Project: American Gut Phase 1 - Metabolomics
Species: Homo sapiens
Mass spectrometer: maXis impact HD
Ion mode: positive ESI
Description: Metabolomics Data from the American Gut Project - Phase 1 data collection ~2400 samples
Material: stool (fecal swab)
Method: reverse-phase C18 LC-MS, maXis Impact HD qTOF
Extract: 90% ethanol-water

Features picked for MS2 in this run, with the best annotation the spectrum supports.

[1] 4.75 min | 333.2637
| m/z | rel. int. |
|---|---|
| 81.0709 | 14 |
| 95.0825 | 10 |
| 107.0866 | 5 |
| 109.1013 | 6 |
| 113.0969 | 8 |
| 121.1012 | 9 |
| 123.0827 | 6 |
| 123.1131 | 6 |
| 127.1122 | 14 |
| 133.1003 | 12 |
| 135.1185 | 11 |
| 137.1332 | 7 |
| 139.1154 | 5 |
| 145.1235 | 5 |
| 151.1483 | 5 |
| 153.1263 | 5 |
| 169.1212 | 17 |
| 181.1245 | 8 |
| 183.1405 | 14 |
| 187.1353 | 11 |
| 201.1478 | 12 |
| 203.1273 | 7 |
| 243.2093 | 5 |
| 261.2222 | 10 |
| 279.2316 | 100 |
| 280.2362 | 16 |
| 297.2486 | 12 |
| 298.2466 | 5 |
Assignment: Fragment formulas: 279.2316 C18H31O2+, 169.1212 C10H17O2+, 127.1122 C8H15O+. Ion C18H37O5+, likely [M+H]+ of C18H36O5; structure open. Class: Fatty Acyls.
Chance of each structure for C18H36O5 [M+H]+: 0.09 10,11,12-trihydroxyoctadecanoic acid, CCCCCCC(O)C(O)C(O)CCCCCCCCC(=O)O; 0.04 9,11,12-trihydroxyoctadecanoic acid, CCCCCCC(O)C(O)CC(O)CCCCCCCC(=O)O; 0.04 9,10,12-trihydroxyoctadecanoic acid, CCCCCCC(O)CC(O)C(O)CCCCCCCC(=O)O; 0.03 Isophloionolic acid, O=C(O)CCCCCCCC(O)C(O)CCCCCCCCO; 0.80 none of these

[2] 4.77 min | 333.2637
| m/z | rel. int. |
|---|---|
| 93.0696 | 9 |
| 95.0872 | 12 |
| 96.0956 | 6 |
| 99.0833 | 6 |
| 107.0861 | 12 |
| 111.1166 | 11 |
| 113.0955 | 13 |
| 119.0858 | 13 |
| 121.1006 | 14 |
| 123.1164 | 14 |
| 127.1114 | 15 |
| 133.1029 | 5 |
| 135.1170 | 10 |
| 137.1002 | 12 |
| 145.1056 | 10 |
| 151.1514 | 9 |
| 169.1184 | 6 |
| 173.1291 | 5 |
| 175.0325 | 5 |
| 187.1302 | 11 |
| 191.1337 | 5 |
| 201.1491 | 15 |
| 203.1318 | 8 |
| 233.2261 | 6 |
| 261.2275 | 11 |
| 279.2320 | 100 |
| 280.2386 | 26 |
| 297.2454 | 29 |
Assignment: Fragments: 279.2320 C18H31O2+, 201.1491 C11H21O3+, 127.1114 C8H15O+. Ion C18H37O5+, likely [M+H]+ of C18H36O5; structure open. Class: Fatty Acyls.
Chance of each structure for C18H36O5 [M+H]+: 0.09 10,11,12-trihydroxyoctadecanoic acid, CCCCCCC(O)C(O)C(O)CCCCCCCCC(=O)O; 0.04 9,11,12-trihydroxyoctadecanoic acid, CCCCCCC(O)C(O)CC(O)CCCCCCCC(=O)O; 0.04 9,10,12-trihydroxyoctadecanoic acid, CCCCCCC(O)CC(O)C(O)CCCCCCCC(=O)O; 0.03 Isophloionolic acid, O=C(O)CCCCCCCC(O)C(O)CCCCCCCCO; 0.80 none of these

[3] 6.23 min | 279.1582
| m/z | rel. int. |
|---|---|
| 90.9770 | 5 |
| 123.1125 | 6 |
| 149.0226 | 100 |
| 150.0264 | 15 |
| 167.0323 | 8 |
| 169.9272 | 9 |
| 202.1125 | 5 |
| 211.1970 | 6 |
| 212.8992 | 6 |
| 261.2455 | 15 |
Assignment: Ion C16H23O4+, likely [M+H]+ of C16H22O4; structure open. Class: Benzene and substituted derivatives.
Chance of each structure for C16H22O4 [M+H]+: 0.30 Dibutyl phthalate, CCCCOC(=O)c1ccccc1C(=O)OCCCC; 0.06 Diisobutyl phthalate, CC(C)COC(=O)c1ccccc1C(=O)OCC(C)C; 0.06 Octyl hydrogen phthalate, CCCCCCCCOC(=O)c1ccccc1C(=O)O; 0.58 none of these

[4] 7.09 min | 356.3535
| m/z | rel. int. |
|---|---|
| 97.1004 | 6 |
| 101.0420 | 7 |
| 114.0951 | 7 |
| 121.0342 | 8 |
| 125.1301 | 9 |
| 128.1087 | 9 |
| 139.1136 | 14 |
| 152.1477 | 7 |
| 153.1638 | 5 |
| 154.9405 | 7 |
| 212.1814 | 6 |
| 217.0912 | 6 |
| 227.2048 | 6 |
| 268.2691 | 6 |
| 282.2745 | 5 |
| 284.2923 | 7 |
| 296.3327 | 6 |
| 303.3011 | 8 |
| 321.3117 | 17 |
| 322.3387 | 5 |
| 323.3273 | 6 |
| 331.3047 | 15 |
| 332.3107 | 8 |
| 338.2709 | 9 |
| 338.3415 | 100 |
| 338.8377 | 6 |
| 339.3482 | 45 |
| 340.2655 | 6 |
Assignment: Fragments: 338.3415 C22H44NO+, 97.1004 C7H13+. Ion formula C22H46NO2+; adduct and structure open.
